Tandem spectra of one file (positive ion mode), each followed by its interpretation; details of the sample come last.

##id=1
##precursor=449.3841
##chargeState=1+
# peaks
55.055, 1759 [C4H7+]
61.040, 671
83.085, 240
100.112, 951 [C6H14N+]
225.196, 9999 [C13H25N2O+]
226.199, 1080
//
Ion formula C26H49N4O2+; adduct and structure open. It comes off at 10.1 min.

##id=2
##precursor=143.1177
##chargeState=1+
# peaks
51.023, 759 [C4H3+]
53.002, 1133 [C3HO+]
53.039, 832 [C4H5+]
55.055, 8529 [C4H7+]
55.935, 1450
56.965, 4624
57.070, 929 [C4H9+]
60.045, 1318 [C2H6NO+]
61.040, 9442
71.952, 1250
72.937, 1488
83.086, 3530 [C6H11+]
84.960, 2458
88.076, 2411 [C4H10NO+]
90.948, 817
95.049, 947
97.007, 1204
102.970, 997
113.964, 662
120.024, 698
137.971, 1269
143.118, 9999 [C7H15N2O+ precursor]
//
Ion C7H15N2O+, likely [M+H]+ of C7H14N2O; structure open. It comes off at 10.2 min.
Structure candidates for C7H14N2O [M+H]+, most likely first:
  N-cyclohexyl-N-methylnitrous amide, CN(N=O)C1CCCCC1, p=11%
  cyclohexylurea, NC(=O)NC1CCCCC1, p=6%
  none of these, p=83%

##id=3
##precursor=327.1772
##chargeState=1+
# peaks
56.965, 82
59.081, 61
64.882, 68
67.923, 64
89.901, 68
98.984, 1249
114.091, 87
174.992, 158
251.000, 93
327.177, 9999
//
Ion C15H28NaO6+, likely [M+Na]+ of C15H28O6; structure open. Another ion of the same compound would help confirm this. It comes off at 10.6 min.

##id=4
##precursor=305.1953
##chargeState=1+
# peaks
55.055, 6113 [C4H7+]
56.965, 643
57.070, 1015 [C4H9+]
67.042, 556
73.065, 1504 [C4H9O+]
75.930, 572
79.028, 547
83.049, 3147 [C5H7O+]
89.060, 1474 [C4H9O2+]
111.044, 3423 [C6H7O2+]
115.075, 3215 [C6H11O2+]
116.078, 634
129.055, 3806 [C6H9O3+]
143.070, 1471 [C7H11O3+]
145.122, 1124 [C8H17O2+]
155.070, 4624 [C8H11O3+]
158.116, 681
161.081, 2673 [C7H13O4+]
163.133, 909 [C8H19O3+]
187.096, 9999 [C9H15O4+]
200.783, 613
244.723, 634
//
Ion C15H29O6+, likely [M+H]+ of C15H28O6; structure open. It comes off at 10.6 min.

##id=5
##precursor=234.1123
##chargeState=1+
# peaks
51.023, 297
56.965, 805
57.070, 238
63.023, 483 [C5H3+]
65.039, 473 [C5H5+]
84.959, 202
91.054, 1045 [C7H7+]
101.023, 283
115.054, 1361 [C9H7+]
117.070, 9999 [C9H9+]
118.073, 853
130.050, 374
234.112, 432 [C13H16NO3+ precursor]
//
Ion formula C13H16NO3+; adduct and structure open. It comes off at 10.7 min.

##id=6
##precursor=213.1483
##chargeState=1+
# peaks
50.015, 3464 [C4H2+•]
51.023, 5043 [C4H3+]
53.039, 3318 [C4H5+]
57.070, 1203 [C4H9+]
72.081, 281
77.038, 872 [C6H5+]
95.049, 9999 [C6H7O+]
105.045, 1747
141.000, 8017
158.027, 6991
//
Ion formula C12H21O3+; adduct and structure open. Another ion of the same compound would help confirm this. It comes off at 10.7 min.

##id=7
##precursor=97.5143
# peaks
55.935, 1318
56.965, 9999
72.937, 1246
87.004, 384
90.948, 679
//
No annotation. It comes off at 11.2 min.

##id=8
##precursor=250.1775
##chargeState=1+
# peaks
51.023, 563 [C4H3+]
53.003, 985 [C3HO+]
55.054, 591 [C4H7+]
56.965, 1747
57.070, 3703 [C4H9+]
65.039, 310 [C5H5+]
67.054, 518 [C5H7+]
71.990, 503
72.998, 868
79.054, 1407 [C6H7+]
81.070, 2524 [C6H9+]
88.021, 3542
91.054, 544 [C7H7+]
95.049, 792 [C6H7O+]
95.085, 572 [C7H11+]
107.085, 242 [C8H11+]
170.056, 440
178.977, 1566
180.972, 460
195.101, 1187
203.972, 756
250.178, 9999 [C13H25NNaO2+ precursor]
//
Ion formula C13H25NNaO2+; adduct and structure open. Another ion of the same compound would help confirm this. It comes off at 11.2 min.

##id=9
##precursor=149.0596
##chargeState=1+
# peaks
50.015, 3342 [C4H2+•]
51.023, 1661 [C4H3+]
51.940, 260
53.003, 361
53.039, 1257 [C4H5+]
56.965, 252
65.002, 294
65.039, 446 [C5H5+]
67.935, 883
79.054, 351
91.054, 950 [C7H7+]
95.049, 3952 [C6H7O+]
97.008, 209
103.054, 6928 [C8H7+]
104.058, 325
105.045, 336
106.065, 262
106.904, 252
108.904, 1070
131.049, 9999 [C9H7O+]
132.053, 1167
//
Ion C9H9O2+, likely [M+H]+ of C9H8O2; structure open. It comes off at 11.4 min.
Structure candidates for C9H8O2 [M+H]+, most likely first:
  Cinnamic acid, O=C(O)C=Cc1ccccc1, p=16%
  none of these, p=84%

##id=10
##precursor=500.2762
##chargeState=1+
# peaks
55.055, 543 [C4H7+]
56.965, 1128
62.060, 5341 [C2H8NO+]
67.054, 828 [C5H7+]
79.054, 1119 [C6H7+]
81.070, 660 [C6H9+]
91.054, 1345 [C7H7+]
93.070, 1449 [C7H9+]
165.821, 672
171.118, 776
185.003, 635
210.091, 752 [C14H12NO+]
266.780, 695
359.259, 3271 [C23H35O3+]
482.265, 3476 [C25H41NO6P+]
500.277, 9999 [C25H43NO7P+ precursor]
//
Level 3: LPE 20:5 | C25H42NO7P | [M+H]+. It comes off at 11.4 min.

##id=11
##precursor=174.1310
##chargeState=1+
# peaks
53.003, 574
55.018, 65
55.935, 59
56.965, 59
57.070, 1885 [C4H9+]
58.065, 72
62.006, 2044 [CH4NS+]
97.008, 146
118.068, 1681 [C5H12NS+]
122.019, 127
132.084, 530 [C6H14NS+]
150.014, 82
174.131, 9999 [C9H20NS+ precursor]
//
Ion C9H20NS+, likely [M+H]+ of C9H19NS; structure open. It comes off at 11.5 min.
Structure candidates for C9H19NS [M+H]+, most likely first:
  N,N-dibutylmethanethioamide, CCCCN(C=S)CCCC, p=22%
  none of these, p=78%

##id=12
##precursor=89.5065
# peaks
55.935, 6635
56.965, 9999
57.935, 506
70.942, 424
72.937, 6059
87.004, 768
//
Unknown. It comes off at 11.5 min.

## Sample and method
Source: Homo sapiens
Instrument: Q Exactive
Run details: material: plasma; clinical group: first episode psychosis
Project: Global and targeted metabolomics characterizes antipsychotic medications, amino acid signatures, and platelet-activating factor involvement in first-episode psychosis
